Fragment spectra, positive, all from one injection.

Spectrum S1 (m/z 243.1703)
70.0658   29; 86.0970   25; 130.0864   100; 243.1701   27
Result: Likely formula C12H22N2O3 ([M+H]+, ion C12H23N2O3+). Likely class: Carboxylic acids and derivatives. Eluted at 147 s.
Assigned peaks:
  243.1701 precursor
  130.0864 C6H12NO2+
  86.0970 C5H12N+
  70.0658 C4H8N+

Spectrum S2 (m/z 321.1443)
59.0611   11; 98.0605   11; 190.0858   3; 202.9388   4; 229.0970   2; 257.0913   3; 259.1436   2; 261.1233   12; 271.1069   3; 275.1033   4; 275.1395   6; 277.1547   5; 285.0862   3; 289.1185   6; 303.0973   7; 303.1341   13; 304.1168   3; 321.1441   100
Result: The ion is C16H21N2O5+. Eluted at 148 s.
Assigned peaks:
  321.1441 precursor
  303.1341 C16H19N2O4+ loss of H2O
  289.1185 C15H17N2O4+ loss of CH4O
  277.1547 C15H21N2O3+ loss of CO2
  275.1395 C15H19N2O3+ loss of CH2O2
  275.1033 C14H15N2O4+ loss of C2H6O
  261.1233 C14H17N2O3+ loss of C2H4O2
  259.1436 C15H19N2O2+ loss of CH2O3
  229.0970 C13H13N2O2+ loss of C3H8O3
  190.0858 C11H12NO2+
  98.0605 C5H8NO+
  59.0611 C2H7N2+

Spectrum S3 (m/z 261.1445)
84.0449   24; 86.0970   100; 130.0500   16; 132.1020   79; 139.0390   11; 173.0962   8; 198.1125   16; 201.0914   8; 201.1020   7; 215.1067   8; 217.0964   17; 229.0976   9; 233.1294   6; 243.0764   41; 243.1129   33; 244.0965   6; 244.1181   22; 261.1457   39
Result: Likely formula C11H20N2O5 ([M+H]+, ion C11H21N2O5+). Likely class: Carboxylic acids and derivatives. Eluted at 149 s.
Possible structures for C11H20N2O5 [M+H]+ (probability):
  gamma-Glutamylleucine, CC(C)CC(NC(=O)CCC(N)C(=O)O)C(=O)O (0.30)
  gamma-Glu-Ile, CCC(C)C(NC(=O)CCC(N)C(=O)O)C(=O)O (0.11)
  other (0.59)
Assigned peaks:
  261.1457 precursor
  244.1181 C11H18NO5+ loss of NH3
  198.1125 C10H16NO3+ loss of CH5NO2
  139.0390 C7H7O3+
  132.1020 C6H14NO2+
  130.0500 C5H8NO3+
  86.0970 C5H12N+
  84.0449 C4H6NO+

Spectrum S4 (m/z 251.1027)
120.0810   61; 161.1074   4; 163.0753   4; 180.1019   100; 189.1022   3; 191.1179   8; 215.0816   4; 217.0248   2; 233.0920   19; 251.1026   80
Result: The ion is C12H15N2O4+. Eluted at 152 s.
Assigned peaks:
  251.1026 precursor
  233.0920 C12H13N2O3+ loss of H2O
  180.1019 C10H14NO2+ loss of C2HNO2
  120.0810 C8H10N+

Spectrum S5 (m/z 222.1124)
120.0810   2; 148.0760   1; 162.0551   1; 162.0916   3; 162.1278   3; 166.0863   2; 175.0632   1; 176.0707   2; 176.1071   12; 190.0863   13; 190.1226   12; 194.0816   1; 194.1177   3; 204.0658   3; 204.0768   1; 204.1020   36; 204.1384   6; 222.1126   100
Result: Likely formula C12H15NO3 ([M+H]+, ion C12H16NO3+). Eluted at 153 s.
Assigned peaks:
  222.1126 precursor
  204.1020 C12H14NO2+ loss of H2O
  194.1177 C11H16NO2+ loss of CO
  194.0816 C10H12NO3+ loss of C2H4
  190.0863 C11H12NO2+ loss of CH4O
  176.1071 C11H14NO+ loss of CH2O2
  176.0707 C10H10NO2+ loss of C2H6O
  166.0863 C9H12NO2+ loss of C3H4O
  162.0916 C10H12NO+ loss of C2H4O2
  120.0810 C8H10N+

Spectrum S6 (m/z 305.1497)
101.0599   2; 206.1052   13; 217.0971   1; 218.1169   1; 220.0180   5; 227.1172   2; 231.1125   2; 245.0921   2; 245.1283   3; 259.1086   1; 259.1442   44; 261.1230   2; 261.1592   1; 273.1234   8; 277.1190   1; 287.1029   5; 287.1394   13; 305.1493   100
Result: The ion is C16H21N2O4+. Eluted at 154 s.
Assigned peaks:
  305.1493 precursor
  287.1394 C16H19N2O3+ loss of H2O
  273.1234 C15H17N2O3+ loss of CH4O
  259.1442 C15H19N2O2+ loss of CH2O2
  245.1283 C14H17N2O2+ loss of C2H4O2
  231.1125 C13H15N2O2+ loss of C3H6O2
  206.1052 C11H14N2O2+•
  101.0599 C5H9O2+

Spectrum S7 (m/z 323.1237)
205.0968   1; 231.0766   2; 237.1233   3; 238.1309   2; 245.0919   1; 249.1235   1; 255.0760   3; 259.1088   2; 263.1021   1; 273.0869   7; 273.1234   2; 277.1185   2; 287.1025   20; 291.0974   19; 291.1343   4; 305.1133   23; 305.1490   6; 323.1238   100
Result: The ion is C15H19N2O6+. Eluted at 155 s.
Assigned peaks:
  323.1238 precursor
  305.1133 C15H17N2O5+ loss of H2O
  291.0974 C14H15N2O5+ loss of CH4O
  287.1025 C15H15N2O4+ loss of 2 H2O
  277.1185 C14H17N2O4+ loss of CH2O2
  273.0869 C14H13N2O4+ loss of CH6O2
  259.1088 C14H15N2O3+ loss of CH2O2 + H2O
  255.0760 C14H11N2O3+ loss of CH8O3
  249.1235 C13H17N2O3+ loss of C2H2O3
  245.0919 C13H13N2O3+ loss of C2H6O3
  237.1233 C12H17N2O3+ loss of C3H2O3
  231.0766 C12H11N2O3+ loss of C3H8O3
  205.0968 C11H13N2O2+

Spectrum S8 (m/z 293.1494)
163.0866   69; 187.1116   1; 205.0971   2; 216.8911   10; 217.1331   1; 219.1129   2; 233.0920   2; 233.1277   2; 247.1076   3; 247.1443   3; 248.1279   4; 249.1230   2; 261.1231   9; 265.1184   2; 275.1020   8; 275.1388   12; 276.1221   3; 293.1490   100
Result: Ion formula probably C15H21N2O4+. Eluted at 157 s.
Assigned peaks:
  293.1490 precursor
  275.1388 C15H19N2O3+ loss of H2O
  261.1231 C14H17N2O3+ loss of CH4O
  248.1279 C14H18NO3+ loss of CH3NO
  247.1443 C14H19N2O2+ loss of CH2O2
  247.1076 C13H15N2O3+ loss of C2H6O
  163.0866 C9H11N2O+

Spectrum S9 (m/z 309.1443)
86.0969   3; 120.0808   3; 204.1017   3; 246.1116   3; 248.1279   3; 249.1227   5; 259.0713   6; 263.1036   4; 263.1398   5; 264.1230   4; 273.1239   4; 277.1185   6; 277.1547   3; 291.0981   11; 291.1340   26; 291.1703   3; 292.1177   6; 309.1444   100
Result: The ion is C15H21N2O5+. Eluted at 161 s.
Assigned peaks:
  309.1444 precursor
  292.1177 C15H18NO5+ loss of NH3
  291.1340 C15H19N2O4+ loss of H2O
  277.1185 C14H17N2O4+ loss of CH4O
  273.1239 C15H17N2O3+ loss of 2 H2O
  264.1230 C14H18NO4+ loss of CH3NO
  263.1398 C14H19N2O3+ loss of CH2O2
  263.1036 C13H15N2O4+ loss of C2H6O
  248.1279 C14H18NO3+ loss of CH3NO2
  204.1017 C12H14NO2+
  120.0808 C8H10N+
  86.0969 C5H12N+

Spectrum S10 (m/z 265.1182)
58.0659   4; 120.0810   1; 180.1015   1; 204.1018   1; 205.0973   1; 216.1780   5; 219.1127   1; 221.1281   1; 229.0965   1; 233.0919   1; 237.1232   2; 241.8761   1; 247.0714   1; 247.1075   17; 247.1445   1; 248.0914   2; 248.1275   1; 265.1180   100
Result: The ion is C13H17N2O4+. Eluted at 162 s.
Assigned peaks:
  265.1180 precursor
  248.0914 C13H14NO4+ loss of NH3
  247.1075 C13H15N2O3+ loss of H2O
  237.1232 C12H17N2O3+ loss of CO
  233.0919 C12H13N2O3+ loss of CH4O
  221.1281 C12H17N2O2+ loss of CO2
  219.1127 C12H15N2O2+ loss of CH2O2
  205.0973 C11H13N2O2+ loss of C2H4O2
  204.1018 C12H14NO2+ loss of CH3NO2
  180.1015 C10H14NO2+ loss of C3H3NO2
  120.0810 C8H10N+
  58.0659 C3H8N+

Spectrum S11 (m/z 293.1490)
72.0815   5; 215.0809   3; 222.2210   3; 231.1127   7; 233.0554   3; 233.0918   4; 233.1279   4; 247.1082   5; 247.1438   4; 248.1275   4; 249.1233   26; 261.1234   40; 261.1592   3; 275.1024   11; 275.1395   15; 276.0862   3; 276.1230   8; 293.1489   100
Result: The ion is C15H21N2O4+. Eluted at 164 s.
Assigned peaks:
  293.1489 precursor
  276.1230 C15H18NO4+ loss of NH3
  275.1395 C15H19N2O3+ loss of H2O
  261.1234 C14H17N2O3+ loss of CH4O
  249.1233 C13H17N2O3+ loss of C2H4O
  247.1438 C14H19N2O2+ loss of CH2O2
  247.1082 C13H15N2O3+ loss of C2H6O
  233.1279 C13H17N2O2+ loss of C2H4O2
  233.0918 C12H13N2O3+ loss of C3H8O
  231.1127 C13H15N2O2+ loss of C2H6O2
  215.0809 C12H11N2O2+ loss of C3H10O2
  72.0815 C4H10N+

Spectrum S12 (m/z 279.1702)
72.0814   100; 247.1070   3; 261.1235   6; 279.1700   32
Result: Likely formula C15H22N2O3 ([M+H]+, ion C15H23N2O3+). Likely class: Carboxylic acids and derivatives. Eluted at 167 s.
Assigned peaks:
  279.1700 precursor
  72.0814 C4H10N+

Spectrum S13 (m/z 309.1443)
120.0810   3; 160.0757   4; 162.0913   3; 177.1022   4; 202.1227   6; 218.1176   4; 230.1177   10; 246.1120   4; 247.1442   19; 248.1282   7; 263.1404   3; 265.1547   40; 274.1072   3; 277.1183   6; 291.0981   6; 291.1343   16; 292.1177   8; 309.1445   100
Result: The ion is C15H21N2O5+. Eluted at 167 s.
Assigned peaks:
  309.1445 precursor
  292.1177 C15H18NO5+ loss of NH3
  291.1343 C15H19N2O4+ loss of H2O
  277.1183 C14H17N2O4+ loss of CH4O
  274.1072 C15H16NO4+ loss of H2O + NH3
  265.1547 C14H21N2O3+ loss of CO2
  263.1404 C14H19N2O3+ loss of CH2O2
  248.1282 C14H18NO3+ loss of CH3NO2
  247.1442 C14H19N2O2+ loss of CH2O3
  246.1120 C14H16NO3+ loss of CH5NO2
  230.1177 C14H16NO2+ loss of CH5NO3
  218.1176 C13H16NO2+ loss of C2H5NO3
  202.1227 C13H16NO+
  177.1022 C10H13N2O+
  162.0913 C10H12NO+
  160.0757 C10H10NO+
  120.0810 C8H10N+

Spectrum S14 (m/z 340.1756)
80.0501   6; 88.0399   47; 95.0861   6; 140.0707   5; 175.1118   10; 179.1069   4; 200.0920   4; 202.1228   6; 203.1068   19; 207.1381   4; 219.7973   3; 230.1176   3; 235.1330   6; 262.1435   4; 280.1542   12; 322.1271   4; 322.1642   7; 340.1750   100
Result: Likely formula C17H25NO6 ([M+H]+, ion C17H26NO6+). Eluted at 169 s.
Assigned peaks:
  340.1750 precursor
  280.1542 C15H22NO4+ loss of C2H4O2
  262.1435 C15H20NO3+ loss of C2H6O3
  235.1330 C14H19O3+
  230.1176 C14H16NO2+
  207.1381 C13H19O2+
  203.1068 C13H15O2+
  202.1228 C13H16NO+
  200.0920 C9H14NO4+
  179.1069 C11H15O2+
  175.1118 C12H15O+
  140.0707 C7H10NO2+
  95.0861 C7H11+
  88.0399 C3H6NO2+
  80.0501 C5H6N+

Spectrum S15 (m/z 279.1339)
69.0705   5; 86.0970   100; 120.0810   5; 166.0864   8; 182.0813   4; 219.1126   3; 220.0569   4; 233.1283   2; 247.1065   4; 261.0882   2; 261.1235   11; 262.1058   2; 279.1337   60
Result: The ion is C14H19N2O4+. Likely class: Carboxylic acids and derivatives. Eluted at 174 s.
Assigned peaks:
  279.1337 precursor
  261.1235 C14H17N2O3+ loss of H2O
  166.0864 C9H12NO2+
  120.0810 C8H10N+
  86.0970 C5H12N+
  69.0705 C5H9+

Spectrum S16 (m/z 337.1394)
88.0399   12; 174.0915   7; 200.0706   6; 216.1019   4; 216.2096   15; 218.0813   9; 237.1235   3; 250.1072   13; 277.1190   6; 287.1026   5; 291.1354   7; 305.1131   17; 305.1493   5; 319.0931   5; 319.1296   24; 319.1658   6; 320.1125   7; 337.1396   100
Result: The ion is C16H21N2O6+. Eluted at 177 s.
Assigned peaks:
  337.1396 precursor
  320.1125 C16H18NO6+ loss of NH3
  319.1296 C16H19N2O5+ loss of H2O
  305.1131 C15H17N2O5+ loss of CH4O
  291.1354 C15H19N2O4+ loss of CH2O2
  287.1026 C15H15N2O4+ loss of CH6O2
  277.1190 C14H17N2O4+ loss of C2H4O2
  250.1072 C13H16NO4+ loss of C3H5NO2
  237.1235 C12H17N2O3+
  218.0813 C12H12NO3+
  216.1019 C13H14NO2+
  200.0706 C12H10NO2+
  174.0915 C11H12NO+
  88.0399 C3H6NO2+

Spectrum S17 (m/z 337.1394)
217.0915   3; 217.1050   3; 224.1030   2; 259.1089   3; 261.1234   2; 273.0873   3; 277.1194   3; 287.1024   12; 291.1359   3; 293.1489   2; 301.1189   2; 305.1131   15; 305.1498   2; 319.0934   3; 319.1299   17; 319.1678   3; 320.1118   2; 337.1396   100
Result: Ion formula probably C16H21N2O6+. Eluted at 182 s.
Assigned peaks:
  337.1396 precursor
  319.1299 C16H19N2O5+ loss of H2O
  305.1131 C15H17N2O5+ loss of CH4O
  301.1189 C16H17N2O4+ loss of 2 H2O
  287.1024 C15H15N2O4+ loss of CH6O2
  277.1194 C14H17N2O4+ loss of C2H4O2
  273.0873 C14H13N2O4+ loss of C2H8O2
  261.1234 C14H17N2O3+ loss of C2H4O3
  259.1089 C14H15N2O3+ loss of C2H6O3

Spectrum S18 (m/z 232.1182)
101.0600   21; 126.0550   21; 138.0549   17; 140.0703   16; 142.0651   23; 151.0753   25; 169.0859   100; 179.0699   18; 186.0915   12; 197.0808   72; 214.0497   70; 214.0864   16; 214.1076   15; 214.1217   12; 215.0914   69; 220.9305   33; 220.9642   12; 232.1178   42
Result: The ion is C10H18NO5+. Eluted at 183 s.
Assigned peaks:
  232.1178 precursor
  215.0914 C10H15O5+ loss of NH3
  214.1076 C10H16NO4+ loss of H2O
  197.0808 C10H13O4+ loss of H2O + NH3
  179.0699 C10H11O3+ loss of 2 H2O + NH3
  169.0859 C9H13O3+ loss of CH5NO2
  151.0753 C9H11O2+ loss of CH7NO3
  142.0651 C10H8N+ loss of H10O5
  140.0703 C7H10NO2+ loss of C3H8O3
  138.0549 C7H8NO2+ loss of C3H10O3
  126.0550 C6H8NO2+
  101.0600 C5H9O2+

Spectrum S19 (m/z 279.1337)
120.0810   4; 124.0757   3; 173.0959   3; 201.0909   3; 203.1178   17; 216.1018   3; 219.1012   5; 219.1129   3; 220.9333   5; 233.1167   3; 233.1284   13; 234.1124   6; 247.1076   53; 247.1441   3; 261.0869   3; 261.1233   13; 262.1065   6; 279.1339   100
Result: The ion is C14H19N2O4+. Eluted at 185 s.
Assigned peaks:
  279.1339 precursor
  261.1233 C14H17N2O3+ loss of H2O
  247.1076 C13H15N2O3+ loss of CH4O
  234.1124 C13H16NO3+ loss of CH3NO
  233.1284 C13H17N2O2+ loss of CH2O2
  219.1129 C12H15N2O2+ loss of C2H4O2
  219.1012 C13H15O3+ loss of CH4N2O
  216.1018 C13H14NO2+ loss of CH5NO2
  203.1178 C12H15N2O+ loss of C2H4O3
  201.0909 C13H13O2+ loss of CH6N2O2
  173.0959 C12H13O+
  124.0757 C7H10NO+
  120.0810 C8H10N+

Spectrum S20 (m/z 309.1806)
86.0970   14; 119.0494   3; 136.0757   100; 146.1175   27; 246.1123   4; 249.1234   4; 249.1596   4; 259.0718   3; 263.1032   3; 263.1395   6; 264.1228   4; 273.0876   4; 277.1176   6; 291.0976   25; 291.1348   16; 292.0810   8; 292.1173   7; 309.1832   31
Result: Likely formula C16H24N2O4 ([M+H]+, ion C16H25N2O4+). Eluted at 187 s.
Assigned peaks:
  309.1832 precursor
  263.1395 C14H19N2O3+ loss of C2H6O
  249.1596 C14H21N2O2+ loss of C2H4O2
  146.1175 C7H16NO2+
  136.0757 C8H10NO+
  86.0970 C5H12N+

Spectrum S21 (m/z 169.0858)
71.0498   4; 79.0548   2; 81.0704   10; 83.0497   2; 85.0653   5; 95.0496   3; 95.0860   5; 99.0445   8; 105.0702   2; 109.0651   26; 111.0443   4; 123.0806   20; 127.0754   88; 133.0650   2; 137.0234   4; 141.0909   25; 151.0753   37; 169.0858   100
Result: Likely formula C9H12O3 ([M+H]+, ion C9H13O3+). Eluted at 189 s.
Possible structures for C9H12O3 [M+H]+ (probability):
  3-methyl-4,7-dioxooct-2-enal, CC(=O)CCC(=O)C(C)=CC=O (0.06)
  3-acetyl-4-methylhex-3-ene-2,5-dione, CC(=O)C(C)=C(C(C)=O)C(C)=O (0.05)
  4-acetylhept-3-ene-2,6-dione, CC(=O)C=C(CC(C)=O)C(C)=O (0.04)
  CC(=O)C1=C(C)OC2OCCC12 (0.04)
  other (0.81)
Assigned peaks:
  169.0858 precursor
  151.0753 C9H11O2+ loss of H2O
  141.0909 C8H13O2+ loss of CO
  127.0754 C7H11O2+ loss of C2H2O
  123.0806 C8H11O+ loss of CH2O2
  111.0443 C6H7O2+ loss of C3H6O
  109.0651 C7H9O+ loss of C2H4O2
  99.0445 C5H7O2+ loss of C4H6O
  95.0860 C7H11+ loss of C2H2O3
  85.0653 C5H9O+ loss of C4H4O2
  81.0704 C6H9+ loss of C3H4O3

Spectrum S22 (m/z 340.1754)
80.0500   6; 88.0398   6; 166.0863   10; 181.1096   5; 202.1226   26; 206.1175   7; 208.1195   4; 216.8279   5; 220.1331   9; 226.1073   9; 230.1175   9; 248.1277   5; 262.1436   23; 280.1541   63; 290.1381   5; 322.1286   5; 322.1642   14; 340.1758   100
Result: Likely formula C17H25NO6 ([M+H]+, ion C17H26NO6+). Likely class: Carboxylic acids and derivatives. Eluted at 190 s.
Assigned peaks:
  340.1758 precursor
  280.1541 C15H22NO4+ loss of C2H4O2
  262.1436 C15H20NO3+ loss of C2H6O3
  248.1277 C14H18NO3+ loss of C3H8O3
  230.1175 C14H16NO2+
  226.1073 C11H16NO4+
  220.1331 C13H18NO2+
  206.1175 C12H16NO2+
  202.1226 C13H16NO+
  166.0863 C9H12NO2+
  88.0398 C3H6NO2+
  80.0500 C5H6N+

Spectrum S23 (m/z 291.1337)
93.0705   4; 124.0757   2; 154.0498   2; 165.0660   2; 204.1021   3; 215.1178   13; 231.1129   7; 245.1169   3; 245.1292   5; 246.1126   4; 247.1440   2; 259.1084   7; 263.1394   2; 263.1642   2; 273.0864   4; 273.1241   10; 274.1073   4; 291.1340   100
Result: The ion is C15H19N2O4+. Eluted at 194 s.
Assigned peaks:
  291.1340 precursor
  274.1073 C15H16NO4+ loss of NH3
  273.1241 C15H17N2O3+ loss of H2O
  263.1394 C14H19N2O3+ loss of CO
  259.1084 C14H15N2O3+ loss of CH4O
  247.1440 C14H19N2O2+ loss of CO2
  246.1126 C14H16NO3+ loss of CH3NO
  245.1292 C14H17N2O2+ loss of CH2O2
  231.1129 C13H15N2O2+ loss of C2H4O2
  215.1178 C13H15N2O+ loss of C2H4O3
  204.1021 C12H14NO2+ loss of C3H5NO2
  165.0660 C8H9N2O2+
  154.0498 C7H8NO3+
  124.0757 C7H10NO+
  93.0705 C7H9+

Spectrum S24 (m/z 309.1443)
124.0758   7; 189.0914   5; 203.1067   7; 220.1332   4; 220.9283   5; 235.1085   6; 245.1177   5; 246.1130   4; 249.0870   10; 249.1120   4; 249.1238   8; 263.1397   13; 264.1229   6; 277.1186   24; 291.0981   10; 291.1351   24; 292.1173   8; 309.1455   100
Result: The ion is C15H21N2O5+. Eluted at 197 s.
Assigned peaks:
  309.1455 precursor
  291.1351 C15H19N2O4+ loss of H2O
  277.1186 C14H17N2O4+ loss of CH4O
  264.1229 C14H18NO4+ loss of CH3NO
  263.1397 C14H19N2O3+ loss of CH2O2
  249.1238 C13H17N2O3+ loss of C2H4O2
  249.1120 C14H17O4+ loss of CH4N2O
  249.0870 C12H13N2O4+ loss of C3H8O
  246.1130 C14H16NO3+ loss of CH5NO2
  235.1085 C12H15N2O3+ loss of C3H6O2
  220.1332 C13H18NO2+ loss of C2H3NO3
  203.1067 C13H15O2+
  189.0914 C12H13O2+
  124.0758 C7H10NO+

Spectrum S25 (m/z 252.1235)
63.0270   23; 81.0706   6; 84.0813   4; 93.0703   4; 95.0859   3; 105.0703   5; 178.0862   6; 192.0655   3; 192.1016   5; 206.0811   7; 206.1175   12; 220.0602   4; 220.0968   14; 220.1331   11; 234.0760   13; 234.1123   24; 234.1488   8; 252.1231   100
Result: The ion is C13H18NO4+. Eluted at 197 s.
Assigned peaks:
  252.1231 precursor
  234.1123 C13H16NO3+ loss of H2O
  220.0968 C12H14NO3+ loss of CH4O
  206.1175 C12H16NO2+ loss of CH2O2
  206.0811 C11H12NO3+ loss of C2H6O
  192.1016 C11H14NO2+ loss of C2H4O2
  192.0655 C10H10NO3+ loss of C3H8O
  178.0862 C10H12NO2+ loss of C3H6O2
  105.0703 C8H9+
  95.0859 C7H11+
  93.0703 C7H9+
  84.0813 C5H10N+
  81.0706 C6H9+

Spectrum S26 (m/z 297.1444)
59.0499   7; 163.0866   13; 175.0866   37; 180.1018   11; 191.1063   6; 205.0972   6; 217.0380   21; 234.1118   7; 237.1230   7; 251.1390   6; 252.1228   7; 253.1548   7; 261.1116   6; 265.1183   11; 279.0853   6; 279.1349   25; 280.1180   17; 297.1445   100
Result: The ion is C14H21N2O5+. Eluted at 198 s.
Assigned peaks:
  297.1445 precursor
  280.1180 C14H18NO5+ loss of NH3
  279.1349 C14H19N2O4+ loss of H2O
  265.1183 C13H17N2O4+ loss of CH4O
  253.1548 C13H21N2O3+ loss of CO2
  252.1228 C13H18NO4+ loss of CH3NO
  251.1390 C13H19N2O3+ loss of CH2O2
  237.1230 C12H17N2O3+ loss of C2H4O2
  205.0972 C11H13N2O2+ loss of C3H8O3
  191.1063 C12H15O2+
  180.1018 C10H14NO2+
  175.0866 C10H11N2O+
  163.0866 C9H11N2O+
  59.0499 C3H7O+

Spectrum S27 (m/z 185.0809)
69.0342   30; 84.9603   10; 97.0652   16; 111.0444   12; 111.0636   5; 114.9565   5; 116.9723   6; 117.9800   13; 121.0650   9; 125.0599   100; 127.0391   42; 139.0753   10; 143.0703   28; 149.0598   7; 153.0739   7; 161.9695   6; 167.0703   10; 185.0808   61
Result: Likely formula C9H12O4 ([M+H]+, ion C9H13O4+). Eluted at 205 s.
Assigned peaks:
  185.0808 precursor
  167.0703 C9H11O3+ loss of H2O
  149.0598 C9H9O2+ loss of 2 H2O
  143.0703 C7H11O3+ loss of C2H2O
  139.0753 C8H11O2+ loss of CH2O2
  127.0391 C6H7O3+ loss of C3H6O
  125.0599 C7H9O2+ loss of C2H4O2
  121.0650 C8H9O+ loss of CH2O2 + H2O
  111.0444 C6H7O2+ loss of C3H6O2
  97.0652 C6H9O+ loss of C3H4O3
  69.0342 C4H5O+

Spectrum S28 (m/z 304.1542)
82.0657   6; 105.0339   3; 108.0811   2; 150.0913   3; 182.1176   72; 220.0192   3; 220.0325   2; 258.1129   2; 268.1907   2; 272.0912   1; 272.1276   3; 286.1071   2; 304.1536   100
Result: [M+H]+ of Cocaine (C17H21NO4); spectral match. COC(=O)C1C(OC(=O)c2ccccc2)CC2CCC1N2C. Eluted at 206 s.
Assigned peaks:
  304.1536 precursor
  182.1176 C10H16NO2+ (*C1CC2CCC(C1C(=O)OC)N2C)
  150.0913 C9H12NO+
  108.0811 C7H10N+
  105.0339 C7H5O+ benzoyl
  82.0657 C5H8N+

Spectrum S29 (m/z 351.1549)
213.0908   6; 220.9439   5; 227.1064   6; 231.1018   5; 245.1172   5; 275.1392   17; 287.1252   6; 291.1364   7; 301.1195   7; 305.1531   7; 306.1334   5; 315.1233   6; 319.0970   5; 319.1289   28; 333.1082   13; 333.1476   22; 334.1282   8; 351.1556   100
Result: The ion is C17H23N2O6+. Eluted at 210 s.
Assigned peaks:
  351.1556 precursor
  334.1282 C17H20NO6+ loss of NH3
  319.1289 C16H19N2O5+ loss of CH4O
  306.1334 C16H20NO5+ loss of CH3NO
  301.1195 C16H17N2O4+ loss of CH6O2
  287.1252 C12H19N2O6+ loss of C5H4
  275.1392 C15H19N2O3+ loss of C2H4O3
  245.1172 C15H17O3+
  231.1018 C14H15O3+
  227.1064 C15H15O2+
  213.0908 C14H13O2+

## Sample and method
Source given for the study: environmental samples
Study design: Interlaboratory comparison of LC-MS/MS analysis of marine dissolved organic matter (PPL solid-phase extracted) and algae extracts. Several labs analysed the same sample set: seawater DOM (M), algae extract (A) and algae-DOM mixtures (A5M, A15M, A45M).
This injection: extract: PPL solid-phase extraction; method: laboratory 8; material: algae extract 5% in marine DOM
Study: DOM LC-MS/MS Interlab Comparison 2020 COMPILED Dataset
